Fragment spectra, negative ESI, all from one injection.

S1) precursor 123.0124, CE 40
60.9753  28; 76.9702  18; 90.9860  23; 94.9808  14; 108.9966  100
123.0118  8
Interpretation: Tentative composition C3H7O3S-. Estimated probability 0.63. Retention 864 s.
Fragment ions: 123.0118: C3H7O3S- precursor; 108.9966: C2H5O3S-; 94.9808: CH3O3S-; 90.9860: C2H3O2S-; 76.9702: CHO2S-; 60.9753: CHOS-

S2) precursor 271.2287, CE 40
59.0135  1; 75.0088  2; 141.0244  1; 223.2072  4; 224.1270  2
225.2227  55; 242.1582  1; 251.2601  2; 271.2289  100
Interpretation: Composition C16H31O3-; not identified further. Likely class: Fatty Acyls. Estimated probability 1.00. Retention 873 s.
Fragment ions: 271.2289: C16H31O3- precursor; 225.2227: C15H29O-; 223.2072: C15H27O-; 75.0088: C2H3O3-

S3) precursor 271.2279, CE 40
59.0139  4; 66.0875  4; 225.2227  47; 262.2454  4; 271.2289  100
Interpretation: Composition C16H31O3-; not identified further. Likely class: Fatty Acyls. Estimated probability 0.92. Retention 868 s.
Fragment ions: 271.2289: C16H31O3- precursor; 225.2227: C15H29O-; 59.0139: C2H3O2-

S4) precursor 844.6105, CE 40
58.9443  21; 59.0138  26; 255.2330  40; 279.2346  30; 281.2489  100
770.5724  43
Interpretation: Head-group and chain ions give phosphatidylcholine: PC 18:1_18:1, C44H84NO8P, [M+CH3COO]-. Double-bond positions are not determined. Retention 848 s.
Fragment ions: 770.5724: C43H81NO8P-; 281.2489: C18H33O2-; 279.2346: C18H31O2-; 255.2330: C16H31O2-; 59.0138: C2H3O2-

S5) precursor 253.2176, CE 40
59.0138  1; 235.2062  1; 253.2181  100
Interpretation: Composition C16H29O2-; not identified further. Another ion of the same compound would help confirm this. Estimated probability 0.98. Retention 875 s.
Fragment ions: 253.2181: C16H29O2- precursor; 59.0138: C2H3O2-

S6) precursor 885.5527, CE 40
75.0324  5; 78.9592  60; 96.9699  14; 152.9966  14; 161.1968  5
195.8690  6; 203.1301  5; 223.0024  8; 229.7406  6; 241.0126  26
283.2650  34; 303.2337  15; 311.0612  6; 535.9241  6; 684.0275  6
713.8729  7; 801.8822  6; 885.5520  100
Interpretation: PI 18:0_20:4, C47H83O13P, [M-H]-; phosphatidylinositol by its class-specific fragments. Retention 866 s.
Fragment ions: 885.5520: C47H82O13P- precursor; 303.2337: C20H31O2-; 283.2650: C18H35O2-; 241.0126: C6H10O8P-; 223.0024: C6H8O7P-; 203.1301: C10H19O4-; 152.9966: C3H6O5P-; 96.9699: H2O4P-; 78.9592: O3P-

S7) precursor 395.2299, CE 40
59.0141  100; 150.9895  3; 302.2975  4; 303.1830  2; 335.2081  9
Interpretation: Level 4: C18H35O9-. Retention 866 s.
Fragment ions: 335.2081: C16H31O7-; 59.0141: C2H3O2-

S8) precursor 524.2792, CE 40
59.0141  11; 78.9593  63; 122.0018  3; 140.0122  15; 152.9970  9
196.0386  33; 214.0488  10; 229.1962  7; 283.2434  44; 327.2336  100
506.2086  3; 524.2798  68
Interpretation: Level 3: LPE 22:6 | C27H44NO7P | [M-H]-. Retention 872 s.
Fragment ions: 524.2798: C27H43NO7P- precursor; 327.2336: C22H31O2-; 283.2434: C21H31-; 229.1962: C17H25-; 214.0488: C5H13NO6P-; 196.0386: C5H11NO5P-; 152.9970: C3H6O5P-; 140.0122: C2H7NO4P-; 78.9593: O3P-; 59.0141: C2H3O2-

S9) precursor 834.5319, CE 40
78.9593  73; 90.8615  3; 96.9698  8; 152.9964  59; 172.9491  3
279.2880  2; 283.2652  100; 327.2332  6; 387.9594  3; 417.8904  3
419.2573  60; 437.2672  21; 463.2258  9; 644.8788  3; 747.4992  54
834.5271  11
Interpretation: [M-H]- of PS 18:0_22:6, C46H78NO10P (rule-based lipid annotation). Retention 856 s.
Fragment ions: 834.5271: C46H77NO10P- precursor; 747.4992: C43H72O8P-; 463.2258: C25H36O6P-; 437.2672: C21H42O7P-; 419.2573: C21H40O6P-; 327.2332: C22H31O2-; 283.2652: C18H35O2-; 152.9964: C3H6O5P-; 96.9698: H2O4P-; 78.9593: O3P-

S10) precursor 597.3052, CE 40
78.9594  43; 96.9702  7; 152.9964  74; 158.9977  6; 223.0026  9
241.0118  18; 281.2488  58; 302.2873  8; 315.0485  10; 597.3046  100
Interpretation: [M-H]- of LPI 18:1, C27H51O12P (rule-based lipid annotation). Retention 872 s.
Fragment ions: 597.3046: C27H50O12P- precursor; 315.0485: C9H16O10P-; 281.2488: C18H33O2-; 241.0118: C6H10O8P-; 223.0026: C6H8O7P-; 152.9964: C3H6O5P-; 96.9702: H2O4P-; 78.9594: O3P-

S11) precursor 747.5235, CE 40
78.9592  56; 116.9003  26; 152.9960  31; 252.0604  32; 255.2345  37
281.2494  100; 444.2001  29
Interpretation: Level 3: PG 16:0_18:1 | C40H77O10P | [M-H]-. Retention 850 s.
Fragment ions: 281.2494: C18H33O2-; 255.2345: C16H31O2-; 152.9960: C3H6O5P-; 78.9592: O3P-

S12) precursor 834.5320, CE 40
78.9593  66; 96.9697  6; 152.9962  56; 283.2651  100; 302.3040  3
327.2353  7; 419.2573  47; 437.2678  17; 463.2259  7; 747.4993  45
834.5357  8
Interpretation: Head-group and chain ions give phosphatidylserine: PS 18:0_22:6, C46H78NO10P, [M-H]-. Retention 866 s.
Fragment ions: 834.5357: C46H77NO10P- precursor; 747.4993: C43H72O8P-; 463.2259: C25H36O6P-; 437.2678: C21H42O7P-; 419.2573: C21H40O6P-; 283.2651: C18H35O2-; 152.9962: C3H6O5P-; 96.9697: H2O4P-; 78.9593: O3P-

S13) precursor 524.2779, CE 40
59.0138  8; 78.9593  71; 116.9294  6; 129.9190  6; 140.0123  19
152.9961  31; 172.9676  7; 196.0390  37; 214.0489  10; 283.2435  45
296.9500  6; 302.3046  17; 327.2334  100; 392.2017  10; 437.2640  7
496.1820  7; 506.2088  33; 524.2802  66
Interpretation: lysophosphatidylethanolamine; LPE 22:6; C27H44NO7P; [M-H]-. Retention 874 s.
Fragment ions: 524.2802: C27H43NO7P- precursor; 392.2017: C21H31NO4P-; 327.2334: C22H31O2-; 283.2435: C21H31-; 214.0489: C5H13NO6P-; 196.0390: C5H11NO5P-; 152.9961: C3H6O5P-; 140.0123: C2H7NO4P-; 78.9593: O3P-; 59.0138: C2H3O2-

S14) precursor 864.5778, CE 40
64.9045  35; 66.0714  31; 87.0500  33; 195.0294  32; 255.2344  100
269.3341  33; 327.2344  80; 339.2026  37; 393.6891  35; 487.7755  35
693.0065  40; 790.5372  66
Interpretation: Level 3: PC 16:0_22:6 | C46H80NO8P | [M+CH3COO]-. Retention 863 s.
Fragment ions: 327.2344: C22H31O2-; 255.2344: C16H31O2-

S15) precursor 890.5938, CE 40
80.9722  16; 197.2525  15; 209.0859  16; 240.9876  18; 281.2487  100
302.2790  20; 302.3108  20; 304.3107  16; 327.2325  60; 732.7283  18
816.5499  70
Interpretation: C50H85NO10P-; most likely C48H82NO8P as [M+CH3COO]-. No structure assigned. Estimated probability 0.95. Retention 838 s.
Fragment ions: 327.2325: C15H36O5P-; 281.2487: C18H33O2-; 209.0859: C14H11NO-•

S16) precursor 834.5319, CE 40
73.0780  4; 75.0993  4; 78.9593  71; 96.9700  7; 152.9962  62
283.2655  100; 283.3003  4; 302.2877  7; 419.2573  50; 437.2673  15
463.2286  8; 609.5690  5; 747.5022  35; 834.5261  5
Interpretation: C46H77NO10P-; most likely C46H78NO10P as [M-H]-. No structure assigned. Likely class: Glycerophospholipids. Estimated probability 0.99. Retention 845 s.
Fragment ions: 834.5261: C46H77NO10P- precursor; 463.2286: C25H36O6P-; 437.2673: C21H42O7P-; 419.2573: C21H40O6P-; 283.2655: C18H35O2-; 152.9962: C3H6O5P-; 96.9700: H2O4P-; 78.9593: O3P-

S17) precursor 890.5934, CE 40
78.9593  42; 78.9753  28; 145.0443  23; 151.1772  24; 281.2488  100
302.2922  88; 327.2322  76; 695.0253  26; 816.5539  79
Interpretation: Lipid: PC 18:1_22:6 (C48H82NO8P, [M+CH3COO]-). Retention 864 s.
Fragment ions: 327.2322: C15H36O5P-; 281.2488: C18H33O2-; 78.9593: O3P-

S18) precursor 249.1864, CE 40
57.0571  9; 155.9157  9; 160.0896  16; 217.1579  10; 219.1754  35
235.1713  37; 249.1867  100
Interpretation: C16H25O2-; most likely C16H26O2 as [M-H]-. No structure assigned. Likely class: Benzene and substituted derivatives. Estimated probability 0.98. Retention 840 s.
Possible structures for C16H26O2 [M-H]- (probability): 2,6-ditert-butyl-4-(methoxymethyl)phenol, COCc1cc(C(C)(C)C)c(O)c(C(C)(C)C)c1: 0.24; 4-(methoxymethyl)-2,6-bis(2-methylpropyl)phenol, COCc1cc(CC(C)C)c(O)c(CC(C)C)c1: 0.06; Cc1cc(C(C)(C)CC(C)(C)C)cc(CO)c1O: 0.06; 2,6-di(butan-2-yl)-4-(methoxymethyl)phenol, CCC(C)c1cc(COC)cc(C(C)CC)c1O: 0.04; something else: 0.60
Fragment ions: 249.1867: C16H25O2- precursor; 235.1713: C15H23O2-; 219.1754: C15H23O-; 160.0896: C11H12O-•

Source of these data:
Species: Mus musculus
Mass spectrometer: Thermo Q Exactive HF hybrid Orbitrap
Preparation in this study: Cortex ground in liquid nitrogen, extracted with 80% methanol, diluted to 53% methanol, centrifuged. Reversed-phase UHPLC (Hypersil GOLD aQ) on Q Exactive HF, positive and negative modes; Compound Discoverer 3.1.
Material: anterior cingulate cortex
Genotype: Shank3b knockout
Run details: treatment: KO; sample source: Anterior Cingulate Cortex; chromatography: Reversed phase; Thermo Hypersil GOLD aQ (100 x 2.1mm,1.9um)
Data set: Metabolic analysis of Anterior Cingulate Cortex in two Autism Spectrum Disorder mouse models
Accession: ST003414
